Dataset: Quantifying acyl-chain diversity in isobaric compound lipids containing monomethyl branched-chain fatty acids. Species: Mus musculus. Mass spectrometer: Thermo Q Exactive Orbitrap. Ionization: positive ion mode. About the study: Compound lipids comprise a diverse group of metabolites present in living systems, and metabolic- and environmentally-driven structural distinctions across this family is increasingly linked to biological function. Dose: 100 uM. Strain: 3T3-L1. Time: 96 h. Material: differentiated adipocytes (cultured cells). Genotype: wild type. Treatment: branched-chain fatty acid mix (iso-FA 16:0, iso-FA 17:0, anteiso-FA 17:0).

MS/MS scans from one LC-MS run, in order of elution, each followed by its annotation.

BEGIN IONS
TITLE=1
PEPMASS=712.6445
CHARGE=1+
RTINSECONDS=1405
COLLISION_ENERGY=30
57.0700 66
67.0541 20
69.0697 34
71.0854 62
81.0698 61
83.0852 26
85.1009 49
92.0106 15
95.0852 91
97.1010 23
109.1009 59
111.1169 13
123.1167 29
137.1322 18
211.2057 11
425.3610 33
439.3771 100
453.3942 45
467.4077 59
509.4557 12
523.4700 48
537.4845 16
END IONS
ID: Lipid: TG 40:0 (C43H82O6, [M+NH4]+). Only the total of carbons and double bonds is known.
Annotated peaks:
m/z 57.0700 C4H9+
m/z 67.0541 C5H7+
m/z 69.0697 C5H9+
m/z 71.0854 C5H11+
m/z 81.0698 C6H9+
m/z 83.0852 C6H11+
m/z 85.1009 C6H13+
m/z 95.0852 C7H11+
m/z 97.1010 C7H13+
m/z 109.1009 C8H13+
m/z 111.1169 C8H15+
m/z 123.1167 C9H15+
m/z 137.1322 C10H17+
m/z 211.2057 C14H27O+
m/z 425.3610 C26H49O4+
m/z 439.3771 C27H51O4+
m/z 453.3942 C28H53O4+
m/z 467.4077 C29H55O4+
m/z 509.4557 C32H61O4+
m/z 523.4700 C33H63O4+ (C10H23NO2 lost)
m/z 537.4845 C34H65O4+ (C9H21NO2 lost)

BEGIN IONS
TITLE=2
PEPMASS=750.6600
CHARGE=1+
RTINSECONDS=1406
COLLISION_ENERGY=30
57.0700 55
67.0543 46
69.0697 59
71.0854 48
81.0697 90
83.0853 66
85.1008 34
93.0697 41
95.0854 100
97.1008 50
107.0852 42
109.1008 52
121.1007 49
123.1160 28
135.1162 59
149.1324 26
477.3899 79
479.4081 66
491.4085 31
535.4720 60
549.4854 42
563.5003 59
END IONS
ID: Composition C46H88NO6+; not identified further. Likely class: Glycerolipids.
Annotated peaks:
m/z 57.0700 C4H9+
m/z 67.0543 C5H7+
m/z 69.0697 C5H9+
m/z 71.0854 C5H11+
m/z 81.0697 C6H9+
m/z 83.0853 C6H11+
m/z 85.1008 C6H13+
m/z 93.0697 C7H9+
m/z 95.0854 C7H11+
m/z 97.1008 C7H13+
m/z 107.0852 C8H11+
m/z 109.1008 C8H13+
m/z 121.1007 C9H13+
m/z 123.1160 C9H15+
m/z 135.1162 C10H15+
m/z 149.1324 C11H17+
m/z 479.4081 C30H55O4+
m/z 491.4085 C31H55O4+
m/z 535.4720 C34H63O4+
m/z 549.4854 C35H65O4+
m/z 563.5003 C36H67O4+ (C10H21NO2 lost)

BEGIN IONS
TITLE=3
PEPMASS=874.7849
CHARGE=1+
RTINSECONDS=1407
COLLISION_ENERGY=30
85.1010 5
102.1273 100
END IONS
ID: Composition C55H104NO6+; not identified further. Likely class: Glycerolipids.
Annotated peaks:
m/z 85.1010 C6H13+

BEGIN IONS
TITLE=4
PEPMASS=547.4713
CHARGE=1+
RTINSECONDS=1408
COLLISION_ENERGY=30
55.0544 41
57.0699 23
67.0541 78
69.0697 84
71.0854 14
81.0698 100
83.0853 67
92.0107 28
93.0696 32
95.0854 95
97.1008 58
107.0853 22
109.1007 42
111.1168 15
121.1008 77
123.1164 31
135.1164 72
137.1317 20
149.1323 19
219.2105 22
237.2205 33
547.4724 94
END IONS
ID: Composition C35H63O4+; not identified further. Likely class: Glycerolipids.
Annotated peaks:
m/z 55.0544 C4H7+
m/z 57.0699 C4H9+
m/z 67.0541 C5H7+
m/z 69.0697 C5H9+
m/z 71.0854 C5H11+
m/z 81.0698 C6H9+
m/z 83.0853 C6H11+
m/z 93.0696 C7H9+
m/z 95.0854 C7H11+
m/z 97.1008 C7H13+
m/z 107.0853 C8H11+
m/z 109.1007 C8H13+
m/z 111.1168 C8H15+
m/z 121.1008 C9H13+
m/z 123.1164 C9H15+
m/z 135.1164 C10H15+
m/z 137.1317 C10H17+
m/z 149.1323 C11H17+
m/z 219.2105 C16H27+
m/z 237.2205 C16H29O+
m/z 547.4724 precursor

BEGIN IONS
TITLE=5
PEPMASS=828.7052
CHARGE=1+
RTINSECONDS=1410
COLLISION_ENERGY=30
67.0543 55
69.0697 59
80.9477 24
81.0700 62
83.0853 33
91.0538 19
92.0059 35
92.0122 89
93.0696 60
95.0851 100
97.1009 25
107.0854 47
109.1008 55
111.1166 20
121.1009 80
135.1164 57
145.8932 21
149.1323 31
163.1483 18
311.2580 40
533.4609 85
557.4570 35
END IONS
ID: Composition C52H94NO6+; not identified further. Likely class: Glycerolipids.
Annotated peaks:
m/z 67.0543 C5H7+
m/z 69.0697 C5H9+
m/z 81.0700 C6H9+
m/z 83.0853 C6H11+
m/z 91.0538 C7H7+
m/z 93.0696 C7H9+
m/z 95.0851 C7H11+
m/z 97.1009 C7H13+
m/z 107.0854 C8H11+
m/z 109.1008 C8H13+
m/z 111.1166 C8H15+
m/z 121.1009 C9H13+
m/z 135.1164 C10H15+
m/z 149.1323 C11H17+
m/z 163.1483 C12H19+
m/z 311.2580 C19H35O3+
m/z 557.4570 C36H61O4+

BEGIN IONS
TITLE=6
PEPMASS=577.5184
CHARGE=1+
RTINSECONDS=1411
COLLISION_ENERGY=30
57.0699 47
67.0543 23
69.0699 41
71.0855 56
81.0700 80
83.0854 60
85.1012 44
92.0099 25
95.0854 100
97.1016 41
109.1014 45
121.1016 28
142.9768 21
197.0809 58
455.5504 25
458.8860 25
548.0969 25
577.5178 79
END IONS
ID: Composition C37H69O4+; not identified further. Likely class: Glycerolipids.
Annotated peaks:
m/z 57.0699 C4H9+
m/z 67.0543 C5H7+
m/z 69.0699 C5H9+
m/z 71.0855 C5H11+
m/z 81.0700 C6H9+
m/z 83.0854 C6H11+
m/z 85.1012 C6H13+
m/z 95.0854 C7H11+
m/z 97.1016 C7H13+
m/z 109.1014 C8H13+
m/z 121.1016 C9H13+
m/z 197.0809 C10H13O4+
m/z 577.5178 precursor

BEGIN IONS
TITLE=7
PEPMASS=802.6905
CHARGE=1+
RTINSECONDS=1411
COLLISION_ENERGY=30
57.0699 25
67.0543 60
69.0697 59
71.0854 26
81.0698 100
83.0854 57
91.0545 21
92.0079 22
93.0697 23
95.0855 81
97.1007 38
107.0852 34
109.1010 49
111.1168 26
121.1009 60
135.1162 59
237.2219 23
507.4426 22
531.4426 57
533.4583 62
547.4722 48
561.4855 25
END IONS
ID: triacylglycerol; TG 47:4; C50H88O6; [M+NH4]+. Only the total of carbons and double bonds is known.
Annotated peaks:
m/z 57.0699 C4H9+
m/z 67.0543 C5H7+
m/z 69.0697 C5H9+
m/z 71.0854 C5H11+
m/z 81.0698 C6H9+
m/z 83.0854 C6H11+
m/z 91.0545 C7H7+
m/z 93.0697 C7H9+
m/z 95.0855 C7H11+
m/z 97.1007 C7H13+
m/z 107.0852 C8H11+
m/z 109.1010 C8H13+
m/z 111.1168 C8H15+
m/z 121.1009 C9H13+
m/z 135.1162 C10H15+
m/z 547.4722 C35H63O4+
m/z 561.4855 C36H65O4+

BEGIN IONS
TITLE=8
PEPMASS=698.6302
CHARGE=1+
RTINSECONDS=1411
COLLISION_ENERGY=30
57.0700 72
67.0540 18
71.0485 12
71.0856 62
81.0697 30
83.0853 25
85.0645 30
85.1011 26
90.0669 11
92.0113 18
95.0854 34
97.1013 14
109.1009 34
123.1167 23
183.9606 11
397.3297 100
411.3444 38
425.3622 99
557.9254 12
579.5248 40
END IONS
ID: Tentative composition C42H84NO6+.
Annotated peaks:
m/z 57.0700 C4H9+
m/z 67.0540 C5H7+
m/z 71.0485 C4H7O+
m/z 71.0856 C5H11+
m/z 81.0697 C6H9+
m/z 83.0853 C6H11+
m/z 85.0645 C5H9O+
m/z 85.1011 C6H13+
m/z 95.0854 C7H11+
m/z 97.1013 C7H13+
m/z 109.1009 C8H13+
m/z 123.1167 C9H15+
m/z 397.3297 C24H45O4+
m/z 411.3444 C25H47O4+
m/z 425.3622 C26H49O4+

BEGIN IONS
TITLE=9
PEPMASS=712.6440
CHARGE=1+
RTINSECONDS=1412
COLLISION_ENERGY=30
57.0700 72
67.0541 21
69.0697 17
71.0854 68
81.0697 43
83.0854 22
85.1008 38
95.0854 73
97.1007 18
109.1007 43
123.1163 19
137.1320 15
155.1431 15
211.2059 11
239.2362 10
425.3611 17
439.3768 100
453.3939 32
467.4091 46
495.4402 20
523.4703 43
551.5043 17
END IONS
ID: Level 3: TG 40:0 | C43H82O6 | [M+NH4]+.
Annotated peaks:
m/z 57.0700 C4H9+
m/z 67.0541 C5H7+
m/z 69.0697 C5H9+
m/z 71.0854 C5H11+
m/z 81.0697 C6H9+
m/z 83.0854 C6H11+
m/z 85.1008 C6H13+
m/z 95.0854 C7H11+
m/z 97.1007 C7H13+
m/z 109.1007 C8H13+
m/z 123.1163 C9H15+
m/z 137.1320 C10H17+
m/z 155.1431 C10H19O+
m/z 211.2059 C14H27O+
m/z 239.2362 C16H31O+
m/z 425.3611 C26H49O4+
m/z 439.3768 C27H51O4+
m/z 453.3939 C28H53O4+
m/z 467.4091 C29H55O4+
m/z 495.4402 C31H59O4+
m/z 523.4703 C33H63O4+ (C10H23NO2 lost)

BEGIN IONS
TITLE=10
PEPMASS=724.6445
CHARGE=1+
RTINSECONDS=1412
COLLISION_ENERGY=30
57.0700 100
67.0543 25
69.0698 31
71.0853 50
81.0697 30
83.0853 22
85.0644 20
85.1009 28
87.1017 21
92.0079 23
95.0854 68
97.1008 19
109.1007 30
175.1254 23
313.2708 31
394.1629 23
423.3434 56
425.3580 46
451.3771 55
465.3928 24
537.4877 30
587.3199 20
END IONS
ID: Composition C44H86NO6+; not identified further. Likely class: Glycerolipids.
Annotated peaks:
m/z 57.0700 C4H9+
m/z 67.0543 C5H7+
m/z 69.0698 C5H9+
m/z 71.0853 C5H11+
m/z 81.0697 C6H9+
m/z 83.0853 C6H11+
m/z 85.0644 C5H9O+
m/z 85.1009 C6H13+
m/z 95.0854 C7H11+
m/z 97.1008 C7H13+
m/z 109.1007 C8H13+
m/z 451.3771 C28H51O4+
m/z 465.3928 C29H53O4+
m/z 537.4877 C34H65O4+ (C10H21NO2 lost)

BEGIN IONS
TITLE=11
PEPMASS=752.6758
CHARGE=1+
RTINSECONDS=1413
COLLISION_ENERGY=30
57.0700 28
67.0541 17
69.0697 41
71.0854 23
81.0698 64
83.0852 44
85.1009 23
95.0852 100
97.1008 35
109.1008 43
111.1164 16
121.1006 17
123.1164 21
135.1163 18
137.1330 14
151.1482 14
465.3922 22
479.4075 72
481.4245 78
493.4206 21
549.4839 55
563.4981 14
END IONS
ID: Lipid: TG 43:1 (C46H86O6, [M+NH4]+).
Annotated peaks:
m/z 57.0700 C4H9+
m/z 67.0541 C5H7+
m/z 69.0697 C5H9+
m/z 71.0854 C5H11+
m/z 81.0698 C6H9+
m/z 83.0852 C6H11+
m/z 85.1009 C6H13+
m/z 95.0852 C7H11+
m/z 97.1008 C7H13+
m/z 109.1008 C8H13+
m/z 111.1164 C8H15+
m/z 121.1006 C9H13+
m/z 123.1164 C9H15+
m/z 135.1163 C10H15+
m/z 137.1330 C10H17+
m/z 151.1482 C11H19+
m/z 465.3922 C29H53O4+
m/z 479.4075 C30H55O4+
m/z 481.4245 C30H57O4+

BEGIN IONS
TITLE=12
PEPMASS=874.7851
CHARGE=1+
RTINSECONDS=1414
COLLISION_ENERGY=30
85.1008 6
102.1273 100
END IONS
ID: Composition C55H104NO6+; not identified further. Likely class: Glycerolipids.
Annotated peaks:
m/z 85.1008 C6H13+

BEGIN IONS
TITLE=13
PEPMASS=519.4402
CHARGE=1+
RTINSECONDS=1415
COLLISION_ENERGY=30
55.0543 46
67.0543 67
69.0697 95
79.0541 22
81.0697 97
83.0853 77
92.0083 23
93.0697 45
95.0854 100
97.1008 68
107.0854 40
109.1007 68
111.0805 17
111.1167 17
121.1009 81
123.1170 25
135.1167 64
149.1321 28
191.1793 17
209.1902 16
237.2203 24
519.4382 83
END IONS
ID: Composition C33H59O4+; not identified further. Likely class: Glycerolipids. Possibly formed in the source.
Annotated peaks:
m/z 55.0543 C4H7+
m/z 67.0543 C5H7+
m/z 69.0697 C5H9+
m/z 79.0541 C6H7+
m/z 81.0697 C6H9+
m/z 83.0853 C6H11+
m/z 93.0697 C7H9+
m/z 95.0854 C7H11+
m/z 97.1008 C7H13+
m/z 107.0854 C8H11+
m/z 109.1007 C8H13+
m/z 111.0805 C7H11O+
m/z 111.1167 C8H15+
m/z 121.1009 C9H13+
m/z 123.1170 C9H15+
m/z 135.1167 C10H15+
m/z 149.1321 C11H17+
m/z 191.1793 C14H23+
m/z 209.1902 C14H25O+
m/z 237.2203 C16H29O+
m/z 519.4382 precursor

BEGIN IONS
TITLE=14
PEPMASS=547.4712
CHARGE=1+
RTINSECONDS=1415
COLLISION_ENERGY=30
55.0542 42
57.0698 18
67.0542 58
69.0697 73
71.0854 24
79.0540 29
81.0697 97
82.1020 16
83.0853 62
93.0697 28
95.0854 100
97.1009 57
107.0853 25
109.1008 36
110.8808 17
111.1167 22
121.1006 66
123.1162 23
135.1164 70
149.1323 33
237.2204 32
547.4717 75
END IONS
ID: Composition C35H63O4+; not identified further. Likely class: Glycerolipids.
Annotated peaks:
m/z 55.0542 C4H7+
m/z 57.0698 C4H9+
m/z 67.0542 C5H7+
m/z 69.0697 C5H9+
m/z 71.0854 C5H11+
m/z 79.0540 C6H7+
m/z 81.0697 C6H9+
m/z 83.0853 C6H11+
m/z 93.0697 C7H9+
m/z 95.0854 C7H11+
m/z 97.1009 C7H13+
m/z 107.0853 C8H11+
m/z 109.1008 C8H13+
m/z 111.1167 C8H15+
m/z 121.1006 C9H13+
m/z 123.1162 C9H15+
m/z 135.1164 C10H15+
m/z 149.1323 C11H17+
m/z 237.2204 C16H29O+
m/z 547.4717 precursor

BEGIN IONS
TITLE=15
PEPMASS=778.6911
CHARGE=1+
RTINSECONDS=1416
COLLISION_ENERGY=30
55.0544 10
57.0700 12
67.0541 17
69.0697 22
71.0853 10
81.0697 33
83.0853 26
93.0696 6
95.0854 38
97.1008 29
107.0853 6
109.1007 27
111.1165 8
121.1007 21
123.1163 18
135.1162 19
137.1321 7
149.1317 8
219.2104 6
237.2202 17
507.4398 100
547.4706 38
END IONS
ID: Lipid: TG 45:2 (C48H88O6, [M+NH4]+). Sum composition; the individual chains are not resolved.
Annotated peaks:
m/z 55.0544 C4H7+
m/z 57.0700 C4H9+
m/z 67.0541 C5H7+
m/z 69.0697 C5H9+
m/z 71.0853 C5H11+
m/z 81.0697 C6H9+
m/z 83.0853 C6H11+
m/z 93.0696 C7H9+
m/z 95.0854 C7H11+
m/z 97.1008 C7H13+
m/z 107.0853 C8H11+
m/z 109.1007 C8H13+
m/z 111.1165 C8H15+
m/z 121.1007 C9H13+
m/z 123.1163 C9H15+
m/z 135.1162 C10H15+
m/z 137.1321 C10H17+
m/z 149.1317 C11H17+
m/z 219.2104 C16H27+
m/z 237.2202 C16H29O+
m/z 507.4398 C32H59O4+
m/z 547.4706 C35H63O4+

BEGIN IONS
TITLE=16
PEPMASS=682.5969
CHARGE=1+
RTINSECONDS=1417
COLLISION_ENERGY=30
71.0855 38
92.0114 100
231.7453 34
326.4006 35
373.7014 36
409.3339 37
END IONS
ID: No confident match or formula.

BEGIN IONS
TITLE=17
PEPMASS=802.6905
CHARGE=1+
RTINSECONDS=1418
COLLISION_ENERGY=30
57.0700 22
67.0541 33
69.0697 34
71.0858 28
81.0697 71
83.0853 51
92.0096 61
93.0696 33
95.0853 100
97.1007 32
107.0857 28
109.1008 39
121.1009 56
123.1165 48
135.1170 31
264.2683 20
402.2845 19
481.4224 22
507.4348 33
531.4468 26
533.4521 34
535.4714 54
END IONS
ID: Composition C50H92NO6+; not identified further. Likely class: Glycerolipids.
Annotated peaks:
m/z 57.0700 C4H9+
m/z 67.0541 C5H7+
m/z 69.0697 C5H9+
m/z 71.0858 C5H11+
m/z 81.0697 C6H9+
m/z 83.0853 C6H11+
m/z 93.0696 C7H9+
m/z 95.0853 C7H11+
m/z 97.1007 C7H13+
m/z 107.0857 C8H11+
m/z 109.1008 C8H13+
m/z 121.1009 C9H13+
m/z 123.1165 C9H15+
m/z 135.1170 C10H15+
m/z 264.2683 C18H34N+
m/z 402.2845 C21H40NO6+
m/z 481.4224 C30H57O4+
m/z 535.4714 C34H63O4+

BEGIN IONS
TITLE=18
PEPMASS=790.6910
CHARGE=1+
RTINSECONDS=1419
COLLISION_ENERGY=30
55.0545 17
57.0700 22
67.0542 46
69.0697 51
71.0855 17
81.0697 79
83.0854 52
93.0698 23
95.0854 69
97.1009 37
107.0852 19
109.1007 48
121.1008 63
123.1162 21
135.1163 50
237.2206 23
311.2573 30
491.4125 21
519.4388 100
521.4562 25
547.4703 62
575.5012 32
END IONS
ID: Level 3: TG 46:3 | C49H88O6 | [M+NH4]+.
Annotated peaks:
m/z 55.0545 C4H7+
m/z 57.0700 C4H9+
m/z 67.0542 C5H7+
m/z 69.0697 C5H9+
m/z 71.0855 C5H11+
m/z 81.0697 C6H9+
m/z 83.0854 C6H11+
m/z 93.0698 C7H9+
m/z 95.0854 C7H11+
m/z 97.1009 C7H13+
m/z 107.0852 C8H11+
m/z 109.1007 C8H13+
m/z 121.1008 C9H13+
m/z 123.1162 C9H15+
m/z 135.1163 C10H15+
m/z 237.2206 C16H29O+
m/z 311.2573 C19H35O3+
m/z 519.4388 C33H59O4+
m/z 521.4562 C33H61O4+
m/z 547.4703 C35H63O4+
m/z 575.5012 C37H67O4+

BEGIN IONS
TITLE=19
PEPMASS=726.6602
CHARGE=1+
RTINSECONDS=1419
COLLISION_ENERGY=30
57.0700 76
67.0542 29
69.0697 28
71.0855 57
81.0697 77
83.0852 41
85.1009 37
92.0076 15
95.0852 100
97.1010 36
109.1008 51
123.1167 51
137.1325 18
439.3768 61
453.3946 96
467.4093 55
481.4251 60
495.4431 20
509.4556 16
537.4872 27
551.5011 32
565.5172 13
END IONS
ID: triacylglycerol; TG 41:0; C44H84O6; [M+NH4]+. Only the total of carbons and double bonds is known.
Annotated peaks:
m/z 57.0700 C4H9+
m/z 67.0542 C5H7+
m/z 69.0697 C5H9+
m/z 71.0855 C5H11+
m/z 81.0697 C6H9+
m/z 83.0852 C6H11+
m/z 85.1009 C6H13+
m/z 95.0852 C7H11+
m/z 97.1010 C7H13+
m/z 109.1008 C8H13+
m/z 123.1167 C9H15+
m/z 137.1325 C10H17+
m/z 439.3768 C27H51O4+
m/z 467.4093 C29H55O4+
m/z 481.4251 C30H57O4+
m/z 509.4556 C32H61O4+
m/z 537.4872 C34H65O4+ (C10H23NO2 lost)
m/z 551.5011 C35H67O4+ (C9H21NO2 lost)
m/z 565.5172 C36H69O4+ (C8H19NO2 lost)

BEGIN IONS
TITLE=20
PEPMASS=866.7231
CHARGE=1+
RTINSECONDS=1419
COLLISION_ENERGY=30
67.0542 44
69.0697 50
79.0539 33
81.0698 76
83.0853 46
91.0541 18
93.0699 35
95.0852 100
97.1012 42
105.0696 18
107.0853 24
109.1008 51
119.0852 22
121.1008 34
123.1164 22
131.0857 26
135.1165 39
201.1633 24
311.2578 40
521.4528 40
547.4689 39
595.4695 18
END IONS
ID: Lipid: TG 52:7 (C55H92O6, [M+NH4]+).
Annotated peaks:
m/z 67.0542 C5H7+
m/z 69.0697 C5H9+
m/z 79.0539 C6H7+
m/z 81.0698 C6H9+
m/z 83.0853 C6H11+
m/z 91.0541 C7H7+
m/z 93.0699 C7H9+
m/z 95.0852 C7H11+
m/z 97.1012 C7H13+
m/z 105.0696 C8H9+
m/z 107.0853 C8H11+
m/z 109.1008 C8H13+
m/z 119.0852 C9H11+
m/z 121.1008 C9H13+
m/z 123.1164 C9H15+
m/z 131.0857 C10H11+
m/z 135.1165 C10H15+
m/z 201.1633 C15H21+
m/z 311.2578 C19H35O3+
m/z 547.4689 C35H63O4+
m/z 595.4695 C39H63O4+
